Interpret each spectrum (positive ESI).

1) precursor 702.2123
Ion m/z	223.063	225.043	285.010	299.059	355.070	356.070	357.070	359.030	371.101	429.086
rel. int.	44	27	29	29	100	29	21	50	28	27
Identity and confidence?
Unknown. It comes off at 10.1 min.

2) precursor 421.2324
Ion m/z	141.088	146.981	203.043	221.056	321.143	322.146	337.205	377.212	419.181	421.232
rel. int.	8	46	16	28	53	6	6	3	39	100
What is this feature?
Ion C18H39NaO7P+, likely [M+Na]+ of C18H39O7P; structure open. It comes off at 7.3 min.
Candidates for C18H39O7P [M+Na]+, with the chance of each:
  Tri(butoxyethyl)phosphate, CCCCOCCOP(=O)(OCCOCCCC)OCCOCCCC: 17%
  none of these: 83%
Peak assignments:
  141.088 C6H14NaO2+
  146.981 C2H5NaO4P+
  203.043 C6H13NaO4P+
  321.143 C12H27NaO6P+
  421.232 C18H39NaO7P+ precursor

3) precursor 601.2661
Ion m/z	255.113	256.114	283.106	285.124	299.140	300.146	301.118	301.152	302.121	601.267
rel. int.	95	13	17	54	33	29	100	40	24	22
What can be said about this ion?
Ion C33H37N4O7+, likely [M+H]+ of C33H36N4O7; structure open. It comes off at 4.3 min.
Peak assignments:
  283.106 C16H15N2O3+
  300.146 C20H18N3+
  301.152 C17H21N2O3+
  601.267 C33H37N4O7+ precursor

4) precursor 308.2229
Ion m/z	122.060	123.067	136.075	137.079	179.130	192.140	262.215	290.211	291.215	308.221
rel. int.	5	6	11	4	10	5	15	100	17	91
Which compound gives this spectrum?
Ion C18H30NO3+, likely [M+H]+ of C18H29NO3; structure open. It comes off at 4.8 min.
Peak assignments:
  122.060 C7H8NO+
  136.075 C8H10NO+
  262.215 C17H28NO+
  290.211 C18H28NO2+
  308.221 C18H30NO3+ precursor

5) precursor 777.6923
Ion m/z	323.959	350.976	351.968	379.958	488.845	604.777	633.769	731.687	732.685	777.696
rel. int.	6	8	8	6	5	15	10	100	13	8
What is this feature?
Ion formula C47H94NaO6+; adduct and structure open. Class: Carboxylic acids and derivatives. It comes off at 5.2 min.
Peak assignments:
  731.687 C46H92NaO4+
  777.696 C47H94NaO6+ precursor

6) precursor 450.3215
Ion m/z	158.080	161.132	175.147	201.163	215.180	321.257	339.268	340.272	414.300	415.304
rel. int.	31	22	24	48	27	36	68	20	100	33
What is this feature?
[M+H]+ of Glycoursodeoxycholic acid (C26H43NO5); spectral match. CC(CCC(=O)NCC(=O)O)C1CCC2C3C(O)CC4CC(O)CCC4(C)C3CCC12C Alternative with the same formula: glycodeoxycholic acid (CC(CCC(=O)NCC(=O)O)C1CCC2C3CCC4CC(O)CCC4(C)C3CC(O)C12C). It comes off at 5.8 min.
Peak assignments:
  158.080 C7H12NO3+
  161.132 C12H17+
  175.147 C13H19+
  201.163 C15H21+
  215.180 C16H23+
  321.257 C24H33+
  339.268 C24H35O+
  414.300 C26H40NO3+

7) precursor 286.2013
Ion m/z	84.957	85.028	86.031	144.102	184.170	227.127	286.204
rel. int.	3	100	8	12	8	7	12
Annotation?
Fragments are those of a acylcarnitine. Mass fits CAR 8:1, C15H27NO4, as [M+H]+. Double-bond position and branching are not determined. It comes off at 4.2 min.
Peak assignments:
  85.028 C4H5O2+
  144.102 C7H14NO2+
  184.170 C11H22NO+
  227.127 C12H19O4+

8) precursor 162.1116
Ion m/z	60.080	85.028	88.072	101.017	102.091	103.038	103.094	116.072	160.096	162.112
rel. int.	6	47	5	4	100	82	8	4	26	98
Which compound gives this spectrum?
Ion formula C7H16NO3+; adduct and structure open. It comes off at 0.2 min.
Peak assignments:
  60.080 C3H10N+
  85.028 C4H5O2+
  102.091 C5H12NO+
  103.038 C4H7O3+
  162.112 C7H16NO3+ precursor

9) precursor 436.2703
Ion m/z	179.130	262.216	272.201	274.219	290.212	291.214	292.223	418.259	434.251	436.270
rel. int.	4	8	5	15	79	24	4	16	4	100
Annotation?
Ion formula C24H38NO6+; adduct and structure open. It comes off at 4.9 min.
Peak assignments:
  262.216 C17H28NO+
  272.201 C18H26NO+
  290.212 C18H28NO2+
  418.259 C24H36NO5+
  436.270 C24H38NO6+ precursor

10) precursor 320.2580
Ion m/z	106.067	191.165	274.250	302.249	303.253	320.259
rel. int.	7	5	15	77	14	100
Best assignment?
Ion C20H34NO2+, likely [M+H]+ of C20H33NO2; structure open. It comes off at 5.7 min.
Peak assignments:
  274.250 C19H32N+
  302.249 C20H32NO+
  320.259 C20H34NO2+ precursor

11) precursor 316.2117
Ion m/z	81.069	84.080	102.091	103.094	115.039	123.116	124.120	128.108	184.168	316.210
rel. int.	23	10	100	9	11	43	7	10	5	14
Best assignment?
Ion C16H30NO5+, likely [M+H]+ of C16H29NO5; structure open. It comes off at 3.0 min.
Candidates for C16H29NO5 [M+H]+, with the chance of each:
  COC(=O)CCC(=O)OCCN1C(C)(C)CC(O)CC1(C)C: 11%
  CC1(C)CC(OC(=O)CCCC(=O)O)CC(C)(C)N1CCO (in silico): 3%
  COC(=O)CCC(=O)OC1CC(C)(C)N(CCO)C(C)(C)C1 (in silico): 3%
  none of these: 83%
Peak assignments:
  81.069 C6H9+
  84.080 C5H10N+
  102.091 C5H12NO+
  115.039 C5H7O3+
  123.116 C9H15+
  184.168 C11H22NO+
  316.210 C16H30NO5+ precursor

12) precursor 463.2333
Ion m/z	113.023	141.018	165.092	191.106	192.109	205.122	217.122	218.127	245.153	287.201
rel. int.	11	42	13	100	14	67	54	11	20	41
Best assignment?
Ion formula C25H35O8+; adduct and structure open. It comes off at 6.0 min.
Peak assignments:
  113.023 C5H5O3+
  141.018 C6H5O4+
  191.106 C12H15O2+
  205.122 C13H17O2+
  217.122 C14H17O2+
  245.153 C16H21O2+
  287.201 C19H27O2+

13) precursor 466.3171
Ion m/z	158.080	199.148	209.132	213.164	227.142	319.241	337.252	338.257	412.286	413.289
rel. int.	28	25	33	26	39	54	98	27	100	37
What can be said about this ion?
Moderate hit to glycocholic acid, CC(CCC(=O)NCC(=O)O)C1CCC2C3C(O)CC4CC(O)CCC4(C)C3CC(O)C12C; C26H43NO6 as [M+H]+. The formula is firmer than the structure. Ambiguous: glycohyocholic acid (CC(CCC(=O)NCC(=O)O)C1CCC2C3C(O)C(O)C4CC(O)CCC4(C)C3CCC12C) fits too. It comes off at 5.3 min.
Peak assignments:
  158.080 C7H12NO3+
  199.148 C15H19+
  209.132 C16H17+
  213.164 C16H21+
  227.142 C16H19O+
  319.241 C24H31+
  337.252 C24H33O+
  412.286 C26H38NO3+

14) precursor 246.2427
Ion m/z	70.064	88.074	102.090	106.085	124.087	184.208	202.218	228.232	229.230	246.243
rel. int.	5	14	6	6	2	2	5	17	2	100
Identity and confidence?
Ion formula C14H32NO2+; adduct and structure open. It comes off at 5.1 min.
Peak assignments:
  228.232 C14H30NO+
  246.243 C14H32NO2+ precursor

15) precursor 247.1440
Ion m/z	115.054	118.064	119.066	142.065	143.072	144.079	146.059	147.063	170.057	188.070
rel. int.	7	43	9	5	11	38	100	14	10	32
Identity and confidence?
Ion formula C14H19N2O2+; adduct and structure open. Class: Carboxylic acids and derivatives. It comes off at 1.6 min.
Peak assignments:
  115.054 C9H7+
  118.064 C8H8N+
  142.065 C10H8N+
  144.079 C10H10N+
  146.059 C9H8NO+
  188.070 C11H10NO2+

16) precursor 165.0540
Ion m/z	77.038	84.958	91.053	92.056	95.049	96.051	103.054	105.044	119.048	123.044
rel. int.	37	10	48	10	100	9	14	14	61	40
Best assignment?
Ion formula C9H9O3+; adduct and structure open. It comes off at 0.3 min.
Peak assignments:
  77.038 C6H5+
  91.053 C7H7+
  95.049 C6H7O+
  103.054 C8H7+
  119.048 C8H7O+
  123.044 C7H7O2+

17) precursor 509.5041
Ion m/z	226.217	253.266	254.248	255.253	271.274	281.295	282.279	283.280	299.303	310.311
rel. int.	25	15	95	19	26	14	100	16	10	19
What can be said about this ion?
Ion C32H65N2O2+, likely [M+H]+ of C32H64N2O2; structure open. Class: Fatty Acyls. It comes off at 11.2 min.
Candidates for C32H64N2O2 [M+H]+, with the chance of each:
  N-[2-(tetradecanoylamino)ethyl]hexadecanamide, CCCCCCCCCCCCCCCC(=O)NCCNC(=O)CCCCCCCCCCCCC: 50%
  none of these: 50%
Peak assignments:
  226.217 C14H28NO+
  254.248 C16H32NO+
  271.274 C16H35N2O+
  281.295 C18H37N2+
  282.279 C18H36NO+
  299.303 C18H39N2O+
  310.311 C20H40NO+

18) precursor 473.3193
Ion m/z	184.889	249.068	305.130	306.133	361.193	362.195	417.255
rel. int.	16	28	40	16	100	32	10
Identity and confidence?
Ion C29H46O3P+, likely [M+H]+ of C29H45O3P; structure open. Class: Benzene and substituted derivatives. It comes off at 9.8 min.
Candidates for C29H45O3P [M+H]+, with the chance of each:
  CC(C)(C)c1ccc(OP(C)(=O)Oc2ccc(C(C)(C)C)cc2C(C)(C)C)c(C(C)(C)C)c1: 25%
  bis(2,4-ditert-butylphenyl) methyl phosphite, COP(Oc1ccc(C(C)(C)C)cc1C(C)(C)C)Oc1ccc(C(C)(C)C)cc1C(C)(C)C: 14%
  Cc1cc(C(C)(C)C)c(OP(O)Oc2ccc(C(C)(C)C)cc2C(C)(C)C)c(C(C)(C)C)c1: 11%
  none of these: 50%
Peak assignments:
  305.130 C17H22O3P+
  361.193 C21H30O3P+
  417.255 C25H38O3P+

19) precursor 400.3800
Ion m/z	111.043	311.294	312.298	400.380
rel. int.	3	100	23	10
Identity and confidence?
Ion formula C24H50NO3+; adduct and structure open. It comes off at 8.3 min.
Peak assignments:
  311.294 C20H39O2+
  400.380 C24H50NO3+ precursor

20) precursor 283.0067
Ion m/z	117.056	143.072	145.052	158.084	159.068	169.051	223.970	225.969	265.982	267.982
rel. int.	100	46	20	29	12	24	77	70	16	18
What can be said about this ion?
Ion C11H12BrN2O2+, likely [M+H]+ of C11H11BrN2O2; structure open. It comes off at 3.5 min.
Candidates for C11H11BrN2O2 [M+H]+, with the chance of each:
  5-Bromo-tryptophan, NC(Cc1c[nH]c2ccc(Br)cc12)C(=O)O: 46%
  2-amino-3-(6-bromo-1H-indol-3-yl)propanoic acid, NC(Cc1c[nH]c2cc(Br)ccc12)C(=O)O: 16%
  none of these: 38%
Peak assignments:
  223.970 C9H7BrNO+
  265.982 C11H9BrNO2+

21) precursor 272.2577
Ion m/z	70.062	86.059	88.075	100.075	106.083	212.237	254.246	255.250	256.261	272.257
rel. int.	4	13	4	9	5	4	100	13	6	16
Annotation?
Ion C16H34NO2+, likely [M+H]+ of C16H33NO2; structure open. It comes off at 5.9 min.
Candidates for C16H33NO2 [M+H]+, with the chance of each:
  CCCCCCCCCCCCN1CCOC(O)C1 (in silico): 11%
  none of these: 89%
Peak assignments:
  86.059 C4H8NO+
  88.075 C4H10NO+
  100.075 C5H10NO+
  212.237 C14H30N+
  254.246 C16H32NO+
  272.257 C16H34NO2+ precursor

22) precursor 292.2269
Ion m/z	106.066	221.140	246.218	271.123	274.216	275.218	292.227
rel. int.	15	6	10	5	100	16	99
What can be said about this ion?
Ion C18H30NO2+, likely [M+H]+ of C18H29NO2; structure open. It comes off at 5.0 min.
Peak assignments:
  106.066 C7H8N+
  246.218 C17H28N+
  274.216 C18H28NO+
  292.227 C18H30NO2+ precursor

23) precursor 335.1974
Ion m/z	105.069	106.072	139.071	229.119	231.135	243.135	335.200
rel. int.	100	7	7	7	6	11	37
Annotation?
Ion C19H23N6+, likely [M+H]+ of C19H22N6; structure open. It comes off at 5.4 min.
Candidates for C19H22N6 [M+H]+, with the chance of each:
  2-N,4-N-bis(2-phenylethyl)-1,3,5-triazine-2,4,6-triamine, Nc1nc(NCCc2ccccc2)nc(NCCc2ccccc2)n1: 5%
  Cc1ccccc1CNc1nc(N)nc(NCc2ccccc2C)n1 (in silico): 5%
  Cc1ccc(CNc2nc(N)nc(NCc3ccc(C)cc3)n2)cc1 (in silico): 3%
  none of these: 87%
Peak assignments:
  105.069 C8H9+
  229.119 C11H13N6+
  231.135 C11H15N6+
  243.135 C12H15N6+
  335.200 C19H23N6+ precursor

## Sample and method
Source: Homo sapiens
Instrument: maXis
Preparation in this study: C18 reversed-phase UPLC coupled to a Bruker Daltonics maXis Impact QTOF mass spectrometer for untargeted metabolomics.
Method: C18 RP-UPLC, Bruker maXis Impact
Title: ONR Fecal match - ONR Plasma match
